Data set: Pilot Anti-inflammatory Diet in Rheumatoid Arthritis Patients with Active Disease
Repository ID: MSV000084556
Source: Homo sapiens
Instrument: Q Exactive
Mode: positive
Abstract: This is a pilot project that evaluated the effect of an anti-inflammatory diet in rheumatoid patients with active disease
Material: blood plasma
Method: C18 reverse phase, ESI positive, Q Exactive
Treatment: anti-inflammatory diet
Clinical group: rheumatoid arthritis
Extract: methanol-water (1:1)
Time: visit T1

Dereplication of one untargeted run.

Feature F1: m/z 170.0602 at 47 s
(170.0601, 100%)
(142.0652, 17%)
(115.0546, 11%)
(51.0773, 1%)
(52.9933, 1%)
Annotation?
Ion formula C11H8NO+; adduct and structure open. Confidence 1.00.
Candidates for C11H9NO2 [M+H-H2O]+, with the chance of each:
- 30% Indoleacrylic acid, O=C(O)C=Cc1c[nH]c2ccccc12
- 70% not listed
Peak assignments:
- 170.0601 precursor
- 142.0652 C10H8N+ (loss of CO)
- 115.0546 C9H7+ (loss of C2HNO)

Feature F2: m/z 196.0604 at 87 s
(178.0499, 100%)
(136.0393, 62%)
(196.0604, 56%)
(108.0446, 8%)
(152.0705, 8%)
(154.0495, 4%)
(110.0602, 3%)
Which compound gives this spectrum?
Likely formula C9H9NO4 ([M+H]+, ion C9H10NO4+). Confidence 0.97.
Peak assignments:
- 196.0604 precursor
- 178.0499 C9H8NO3+ (loss of H2O)
- 152.0705 C8H10NO2+ (loss of CO2)
- 136.0393 C7H6NO2+ (loss of C2H4O2)
- 108.0446 C6H6NO+ (loss of C3H4O3)

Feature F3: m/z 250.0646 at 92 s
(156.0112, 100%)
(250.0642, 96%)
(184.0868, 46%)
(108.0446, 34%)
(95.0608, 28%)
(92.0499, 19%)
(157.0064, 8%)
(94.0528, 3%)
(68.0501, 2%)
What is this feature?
[M+H]+ of Sulfapyridine (C11H11N3O2S); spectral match. Nc1ccc(S(=O)(=O)Nc2ccccn2)cc1.
Peak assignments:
- 250.0642 precursor
- 184.0868 C11H10N3+ (loss of H2O2S)
- 157.0064 C5H5N2O2S+ (piece *S(=O)(=O)Nc1ccccn1)
- 156.0112 C6H6NO2S+ (piece *S(=O)(=O)c1ccc(N)cc1)
- 108.0446 C6H6NO+
- 95.0608 C5H7N2+ (piece *Nc1ccccn1)
- 92.0499 C6H6N+ (piece *c1ccc(N)cc1)

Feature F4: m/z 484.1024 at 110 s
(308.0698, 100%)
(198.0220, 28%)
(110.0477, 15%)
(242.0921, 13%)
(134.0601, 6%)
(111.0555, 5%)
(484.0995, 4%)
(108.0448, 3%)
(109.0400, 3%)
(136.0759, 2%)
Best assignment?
Likely formula C19H21N3O10S ([M+H]+, ion C19H22N3O10S+). Confidence 0.98.
Candidates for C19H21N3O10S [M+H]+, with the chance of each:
- 30% CC(=O)Nc1ccc(S(=O)(=O)Nc2ccc(OC3OC(C(=O)O)C(O)C(O)C3O)cn2)cc1
- 9% CC(=O)Nc1ccc(S(=O)(=O)Nc2ncccc2OC2OC(C(=O)O)C(O)C(O)C2O)cc1 (in silico)
- 61% not listed
Peak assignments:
- 484.0995 precursor
- 308.0698 C13H14N3O4S+
- 242.0921 C13H12N3O2+
- 198.0220 C8H8NO3S+
- 134.0601 C8H8NO+
- 111.0555 C5H7N2O+
- 110.0477 C5H6N2O+•

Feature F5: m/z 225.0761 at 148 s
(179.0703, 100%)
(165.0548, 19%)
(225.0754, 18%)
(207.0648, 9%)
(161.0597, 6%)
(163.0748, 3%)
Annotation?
Likely formula C11H12O5 ([M+H]+, ion C11H13O5+). Confidence 0.90.
Peak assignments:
- 225.0754 precursor
- 207.0648 C11H11O4+ (loss of H2O)
- 179.0703 C10H11O3+ (loss of CH2O2)
- 165.0548 C9H9O3+ (loss of C2H4O2)
- 161.0597 C10H9O2+ (loss of CH2O2 + H2O)

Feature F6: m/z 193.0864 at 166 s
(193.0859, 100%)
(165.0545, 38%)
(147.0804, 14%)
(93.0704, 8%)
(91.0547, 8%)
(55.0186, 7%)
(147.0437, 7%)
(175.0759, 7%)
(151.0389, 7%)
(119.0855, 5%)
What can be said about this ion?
Ion formula C11H13O3+; adduct and structure open. Confidence 0.99.
Peak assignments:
- 193.0859 precursor
- 175.0759 C11H11O2+ (loss of H2O)
- 165.0545 C9H9O3+ (loss of C2H4)
- 151.0389 C8H7O3+ (loss of C3H6)
- 147.0804 C10H11O+ (loss of CH2O2)
- 147.0437 C9H7O2+ (loss of C2H6O)
- 119.0855 C9H11+ (loss of C2H2O3)
- 93.0704 C7H9+
- 91.0547 C7H7+
- 55.0186 C3H3O+

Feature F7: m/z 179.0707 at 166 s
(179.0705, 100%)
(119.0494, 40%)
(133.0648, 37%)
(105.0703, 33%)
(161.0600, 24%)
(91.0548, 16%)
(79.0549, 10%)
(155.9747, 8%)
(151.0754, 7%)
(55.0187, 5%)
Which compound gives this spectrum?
Ion formula C10H11O3+; adduct and structure open. Confidence 1.00.
Peak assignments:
- 179.0705 precursor
- 161.0600 C10H9O2+ (loss of H2O)
- 151.0754 C9H11O2+ (loss of CO)
- 133.0648 C9H9O+ (loss of CH2O2)
- 119.0494 C8H7O+ (loss of C2H4O2)
- 105.0703 C8H9+ (loss of C2H2O3)
- 91.0548 C7H7+ (loss of C3H4O3)
- 79.0549 C6H7+
- 55.0187 C3H3O+

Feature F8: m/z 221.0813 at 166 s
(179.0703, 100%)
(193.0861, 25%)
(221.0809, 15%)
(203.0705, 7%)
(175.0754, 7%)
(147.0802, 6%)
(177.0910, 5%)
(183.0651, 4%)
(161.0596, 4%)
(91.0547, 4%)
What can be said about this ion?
Ion formula C12H13O4+; adduct and structure open. Confidence 1.00.
Peak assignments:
- 221.0809 precursor
- 203.0705 C12H11O3+ (loss of H2O)
- 193.0861 C11H13O3+ (loss of CO)
- 183.0651 C9H11O4+ (loss of C3H2)
- 179.0703 C10H11O3+ (loss of C2H2O)
- 177.0910 C11H13O2+ (loss of CO2)
- 175.0754 C11H11O2+ (loss of CH2O2)
- 161.0596 C10H9O2+ (loss of C2H4O2)
- 147.0802 C10H11O+ (loss of C2H2O3)
- 91.0547 C7H7+

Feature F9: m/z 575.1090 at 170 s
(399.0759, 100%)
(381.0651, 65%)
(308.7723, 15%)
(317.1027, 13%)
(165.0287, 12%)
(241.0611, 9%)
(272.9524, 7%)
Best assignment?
Unknown.

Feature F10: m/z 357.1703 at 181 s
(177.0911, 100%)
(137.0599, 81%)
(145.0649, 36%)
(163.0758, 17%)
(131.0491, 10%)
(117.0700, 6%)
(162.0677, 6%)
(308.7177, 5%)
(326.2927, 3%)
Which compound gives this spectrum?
Ion formula C21H25O5+; adduct and structure open. Confidence 1.00.
Peak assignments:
- 177.0911 C11H13O2+
- 163.0758 C10H11O2+
- 145.0649 C10H9O+
- 137.0599 C8H9O2+
- 131.0491 C9H7O+
- 117.0700 C9H9+

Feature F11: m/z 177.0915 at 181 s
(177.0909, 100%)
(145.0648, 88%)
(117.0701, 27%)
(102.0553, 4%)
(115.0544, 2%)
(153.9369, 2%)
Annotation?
Ion formula C11H13O2+; adduct and structure open. Confidence 1.00.
Peak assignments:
- 177.0909 precursor
- 145.0648 C10H9O+ (loss of CH4O)
- 117.0701 C9H9+ (loss of C2H4O2)

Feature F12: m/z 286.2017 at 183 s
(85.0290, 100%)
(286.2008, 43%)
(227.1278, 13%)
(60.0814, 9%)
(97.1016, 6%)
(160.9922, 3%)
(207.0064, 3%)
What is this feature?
acylcarnitine; CAR 8:1; C15H27NO4; [M+H]+.
Peak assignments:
- 286.2008 precursor
- 227.1278 C12H19O4+ (loss of C3H9N)
- 97.1016 C7H13+
- 85.0290 C4H5O2+
- 60.0814 C3H10N+

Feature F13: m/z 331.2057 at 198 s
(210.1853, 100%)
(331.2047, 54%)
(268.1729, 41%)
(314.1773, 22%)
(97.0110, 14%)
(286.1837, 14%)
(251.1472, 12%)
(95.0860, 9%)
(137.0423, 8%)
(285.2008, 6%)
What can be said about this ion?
Ion formula C16H31N2O3S+; adduct and structure open. Confidence 0.96.
Peak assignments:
- 331.2047 precursor
- 286.1837 C15H28NO2S+ (loss of CH3NO)
- 285.2008 C15H29N2OS+ (loss of CH2O2)
- 268.1729 C15H26NOS+ (loss of CH5NO2)
- 251.1472 C15H23OS+ (loss of CH8N2O2)
- 210.1853 C13H24NO+
- 137.0423 C8H9S+
- 97.0110 C5H5S+
- 95.0860 C7H11+

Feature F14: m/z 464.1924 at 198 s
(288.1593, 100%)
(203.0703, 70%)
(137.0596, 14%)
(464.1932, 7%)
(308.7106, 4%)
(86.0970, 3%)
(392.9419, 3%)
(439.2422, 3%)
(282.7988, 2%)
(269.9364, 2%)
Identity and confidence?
Likely formula C23H29NO9 ([M+H]+, ion C23H30NO9+). Confidence 0.98.
Candidates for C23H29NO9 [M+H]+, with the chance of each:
- 21% COc1cc(C=CC=CC(=O)N2CCCCC2)ccc1OC1OC(C(=O)O)C(O)C(O)C1O (in silico)
- 3% COc1ccc(C=CC=CC(=O)N2CCCCC2)cc1OC1OC(C(=O)O)C(O)C(O)C1O (in silico)
- 76% not listed
Peak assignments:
- 464.1932 precursor
- 288.1593 C17H22NO3+
- 203.0703 C12H11O3+
- 137.0596 C8H9O2+

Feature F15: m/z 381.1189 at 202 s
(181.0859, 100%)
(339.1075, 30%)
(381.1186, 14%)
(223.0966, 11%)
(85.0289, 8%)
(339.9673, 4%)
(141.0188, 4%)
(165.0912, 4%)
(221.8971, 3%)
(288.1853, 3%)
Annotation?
Tentative composition C18H21O9+. Another ion of the same compound would help confirm this. Confidence 0.55.
Peak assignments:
- 381.1186 precursor
- 339.1075 C16H19O8+ (loss of C2H2O)
- 223.0966 C12H15O4+
- 181.0859 C10H13O3+
- 85.0289 C4H5O2+

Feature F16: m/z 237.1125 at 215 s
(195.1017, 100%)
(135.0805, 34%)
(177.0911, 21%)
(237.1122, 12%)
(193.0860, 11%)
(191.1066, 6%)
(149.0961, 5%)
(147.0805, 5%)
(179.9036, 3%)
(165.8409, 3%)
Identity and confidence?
Likely formula C13H16O4 ([M+H]+, ion C13H17O4+). Confidence 0.88.
Peak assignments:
- 237.1122 precursor
- 195.1017 C11H15O3+ (loss of C2H2O)
- 193.0860 C11H13O3+ (loss of C2H4O)
- 191.1066 C12H15O2+ (loss of CH2O2)
- 177.0911 C11H13O2+ (loss of C2H4O2)
- 149.0961 C10H13O+ (loss of C3H4O3)
- 147.0805 C10H11O+ (loss of C3H6O3)
- 135.0805 C9H11O+

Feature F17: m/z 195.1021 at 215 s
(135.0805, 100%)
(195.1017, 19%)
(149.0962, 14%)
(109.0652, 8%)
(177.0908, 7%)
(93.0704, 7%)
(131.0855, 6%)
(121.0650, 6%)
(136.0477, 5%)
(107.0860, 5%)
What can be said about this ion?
Ion formula C11H15O3+; adduct and structure open. Confidence 1.00. May be an in-source fragment of F16.
Peak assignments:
- 195.1017 precursor
- 177.0908 C11H13O2+ (loss of H2O)
- 149.0962 C10H13O+ (loss of CH2O2)
- 135.0805 C9H11O+ (loss of C2H4O2)
- 131.0855 C10H11+ (loss of CH2O2 + H2O)
- 121.0650 C8H9O+ (loss of C3H6O2)
- 109.0652 C7H9O+ (loss of C4H6O2)
- 107.0860 C8H11+ (loss of C3H4O3)
- 93.0704 C7H9+

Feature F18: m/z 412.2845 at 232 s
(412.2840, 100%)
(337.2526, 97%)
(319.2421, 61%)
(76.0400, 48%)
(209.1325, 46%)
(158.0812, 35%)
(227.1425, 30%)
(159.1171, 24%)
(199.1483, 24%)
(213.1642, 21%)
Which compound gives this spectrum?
Likely formula C26H41NO5 ([M+H-2H2O]+, ion C26H38NO3+). Likely class: Steroids and steroid derivatives. Confidence 0.90.
Peak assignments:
- 412.2840 precursor
- 337.2526 C24H33O+ (loss of C2H5NO2)
- 319.2421 C24H31+ (loss of C2H7NO3)
- 227.1425 C16H19O+
- 213.1642 C16H21+
- 209.1325 C16H17+
- 199.1483 C15H19+
- 159.1171 C12H15+
- 158.0812 C7H12NO3+
- 76.0400 C2H6NO2+

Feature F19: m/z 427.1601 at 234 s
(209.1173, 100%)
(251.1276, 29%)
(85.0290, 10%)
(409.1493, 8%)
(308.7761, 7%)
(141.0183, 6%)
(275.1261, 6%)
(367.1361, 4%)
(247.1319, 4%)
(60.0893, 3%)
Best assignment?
Ion formula C20H27O10+; adduct and structure open. Confidence 0.98.
Peak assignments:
- 409.1493 C20H25O9+ (loss of H2O)
- 251.1276 C14H19O4+
- 209.1173 C12H17O3+
- 141.0183 C6H5O4+
- 85.0290 C4H5O2+

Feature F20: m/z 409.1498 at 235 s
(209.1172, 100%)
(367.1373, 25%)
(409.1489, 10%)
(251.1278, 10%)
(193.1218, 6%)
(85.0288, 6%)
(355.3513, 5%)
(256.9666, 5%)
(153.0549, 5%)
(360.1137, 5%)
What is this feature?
Ion formula C20H25O9+; adduct and structure open. Another ion of the same compound would help confirm this. Confidence 0.94.
Peak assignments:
- 409.1489 precursor
- 251.1278 C14H19O4+
- 209.1172 C12H17O3+
- 193.1218 C12H17O2+
- 153.0549 C8H9O3+
- 85.0288 C4H5O2+

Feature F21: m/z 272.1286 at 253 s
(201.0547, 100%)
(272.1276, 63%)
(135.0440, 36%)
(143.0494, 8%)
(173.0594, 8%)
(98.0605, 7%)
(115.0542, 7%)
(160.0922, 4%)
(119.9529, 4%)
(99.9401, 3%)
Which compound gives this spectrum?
Tentative: Piperyline (C16H17NO3, [M+H]+), O=C(C=CC=Cc1ccc2c(c1)OCO2)N1CCCC1, or a close isomer.
Peak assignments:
- 272.1276 precursor
- 201.0547 C12H9O3+ (loss of C4H9N)
- 173.0594 C11H9O2+ (loss of C5H9NO)
- 143.0494 C10H7O+
- 135.0440 C8H7O2+
- 115.0542 C9H7+
- 98.0605 C5H8NO+

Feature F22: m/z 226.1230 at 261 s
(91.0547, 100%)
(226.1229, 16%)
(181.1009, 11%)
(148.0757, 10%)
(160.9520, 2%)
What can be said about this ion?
Likely formula C15H15NO ([M+H]+, ion C15H16NO+). Confidence 0.99.
Candidates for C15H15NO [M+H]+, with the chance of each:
- 35% N,N-dibenzylformamide, O=CN(Cc1ccccc1)Cc1ccccc1
- 12% N-Benzyl-2-phenylacetamide, O=C(Cc1ccccc1)NCc1ccccc1
- 53% not listed
Peak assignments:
- 226.1229 precursor
- 181.1009 C14H13+ (loss of CH3NO)
- 148.0757 C9H10NO+ (loss of C6H6)
- 91.0547 C7H7+

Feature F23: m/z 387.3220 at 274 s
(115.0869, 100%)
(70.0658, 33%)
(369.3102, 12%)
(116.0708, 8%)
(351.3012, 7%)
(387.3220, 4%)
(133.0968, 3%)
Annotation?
Level 3: C21H42N2O4 | [M+H]+ | 3-hydroxyhexadecanoyl ornithine or isomer | CCCCCCCCCCCCCC(O)CC(=O)NC(CCCN)C(=O)O Alternative with the same formula: (3-hydroxypentadecanoyl)lysine.
Peak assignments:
- 387.3220 precursor
- 369.3102 C21H41N2O3+ (loss of H2O)
- 351.3012 C21H39N2O2+ (loss of 2 H2O)
- 133.0968 C5H13N2O2+
- 116.0708 C5H10NO2+
- 115.0869 C5H11N2O+
- 70.0658 C4H8N+

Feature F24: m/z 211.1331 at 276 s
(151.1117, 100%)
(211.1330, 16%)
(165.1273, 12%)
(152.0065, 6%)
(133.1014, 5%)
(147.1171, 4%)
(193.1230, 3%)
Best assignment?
Likely formula C12H18O3 ([M+H]+, ion C12H19O3+). Confidence 0.91.
Candidates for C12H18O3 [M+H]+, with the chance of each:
- 21% Jasmonic acid, CCC=CCC1C(=O)CCC1CC(=O)O
- 9% CCCc1oc(CCC(=O)O)c(C)c1C (in silico)
- 70% not listed
Peak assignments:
- 211.1330 precursor
- 165.1273 C11H17O+ (loss of CH2O2)
- 151.1117 C10H15O+ (loss of C2H4O2)
- 133.1014 C10H13+ (loss of C2H6O3)

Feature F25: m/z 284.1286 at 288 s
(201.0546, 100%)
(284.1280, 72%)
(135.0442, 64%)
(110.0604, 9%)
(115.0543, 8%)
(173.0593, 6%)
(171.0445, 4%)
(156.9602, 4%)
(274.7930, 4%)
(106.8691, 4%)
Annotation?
Ion formula C17H18NO3+; adduct and structure open. Confidence 1.00.
Peak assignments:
- 284.1280 precursor
- 201.0546 C12H9O3+ (loss of C5H9N)
- 173.0593 C11H9O2+
- 171.0445 C11H7O2+
- 135.0442 C8H7O2+
- 115.0543 C9H7+
- 110.0604 C6H8NO+

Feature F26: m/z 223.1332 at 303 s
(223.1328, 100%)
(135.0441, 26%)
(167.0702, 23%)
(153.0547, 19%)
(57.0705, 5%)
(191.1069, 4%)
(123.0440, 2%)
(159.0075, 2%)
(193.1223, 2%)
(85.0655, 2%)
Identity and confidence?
Ion formula C13H19O3+; adduct and structure open. Confidence 0.99.
Peak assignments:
- 223.1328 precursor
- 193.1223 C12H17O2+ (loss of CH2O)
- 191.1069 C12H15O2+ (loss of CH4O)
- 167.0702 C9H11O3+ (loss of C4H8)
- 153.0547 C8H9O3+ (loss of C5H10)
- 135.0441 C8H7O2+ (loss of C5H12O)
- 123.0440 C7H7O2+
- 85.0655 C5H9O+
- 57.0705 C4H9+

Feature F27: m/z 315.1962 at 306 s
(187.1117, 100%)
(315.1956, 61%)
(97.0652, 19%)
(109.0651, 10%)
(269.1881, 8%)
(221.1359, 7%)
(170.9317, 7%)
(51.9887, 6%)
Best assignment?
Tentative composition C20H27O3+. Confidence 0.80.
Peak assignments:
- 315.1956 precursor
- 187.1117 C13H15O+
- 109.0651 C7H9O+
- 97.0652 C6H9O+

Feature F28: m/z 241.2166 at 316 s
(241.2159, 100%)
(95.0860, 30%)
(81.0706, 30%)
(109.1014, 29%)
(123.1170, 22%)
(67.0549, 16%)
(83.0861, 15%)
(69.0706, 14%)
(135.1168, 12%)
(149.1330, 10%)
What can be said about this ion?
Ion formula C15H29O2+; adduct and structure open. Confidence 0.99.
Peak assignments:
- 241.2159 precursor
- 123.1170 C9H15+
- 109.1014 C8H13+
- 95.0860 C7H11+
- 83.0861 C6H11+
- 81.0706 C6H9+
- 69.0706 C5H9+
- 67.0549 C5H7+

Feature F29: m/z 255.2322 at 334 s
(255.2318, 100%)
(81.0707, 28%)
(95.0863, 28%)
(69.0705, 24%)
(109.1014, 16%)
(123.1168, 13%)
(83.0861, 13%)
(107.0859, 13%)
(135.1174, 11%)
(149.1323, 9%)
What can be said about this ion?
Ion formula C16H31O2+; adduct and structure open. Confidence 1.00.
Peak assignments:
- 255.2318 precursor
- 135.1174 C10H15+
- 123.1168 C9H15+
- 109.1014 C8H13+
- 107.0859 C8H11+
- 95.0863 C7H11+
- 83.0861 C6H11+
- 81.0707 C6H9+
- 69.0705 C5H9+

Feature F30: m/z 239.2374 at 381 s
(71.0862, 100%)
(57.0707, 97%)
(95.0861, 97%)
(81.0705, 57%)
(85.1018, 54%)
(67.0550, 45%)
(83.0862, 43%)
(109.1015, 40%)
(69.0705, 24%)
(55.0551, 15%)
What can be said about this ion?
Ion formula C16H31O+; adduct and structure open. Confidence 1.00.
Peak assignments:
- 109.1015 C8H13+
- 95.0861 C7H11+
- 85.1018 C6H13+
- 83.0862 C6H11+
- 81.0705 C6H9+
- 71.0862 C5H11+
- 69.0705 C5H9+
- 67.0550 C5H7+
- 57.0707 C4H9+
- 55.0551 C4H7+
